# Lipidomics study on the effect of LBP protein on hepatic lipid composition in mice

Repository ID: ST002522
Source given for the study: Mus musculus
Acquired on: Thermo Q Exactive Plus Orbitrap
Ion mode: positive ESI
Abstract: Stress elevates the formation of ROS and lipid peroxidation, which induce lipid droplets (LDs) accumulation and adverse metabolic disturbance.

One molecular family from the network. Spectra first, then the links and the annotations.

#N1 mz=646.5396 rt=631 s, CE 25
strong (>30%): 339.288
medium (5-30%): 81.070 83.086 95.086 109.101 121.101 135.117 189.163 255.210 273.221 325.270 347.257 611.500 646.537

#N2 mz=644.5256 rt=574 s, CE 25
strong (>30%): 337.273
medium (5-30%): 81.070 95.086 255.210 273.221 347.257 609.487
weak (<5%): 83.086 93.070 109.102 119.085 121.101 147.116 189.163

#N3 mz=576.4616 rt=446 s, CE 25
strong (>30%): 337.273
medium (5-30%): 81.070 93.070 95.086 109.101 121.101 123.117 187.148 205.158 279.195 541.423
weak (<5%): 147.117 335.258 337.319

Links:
N1 - N2: 2.014 (+H2)
N2 - N3: 68.064 (+C5H8)

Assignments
N2: DG 18:2_19:4, C40H66O5, [M+NH4]+; diacylglycerol by its class-specific fragments. Double-bond positions are not determined.
N1: diacylglycerol; DG 18:1_19:4; C40H68O5; [M+NH4]+. Double-bond positions are not determined.
N3: [M+NH4]+ of DG 14:3_18:2, C35H58O5 (rule-based lipid annotation).
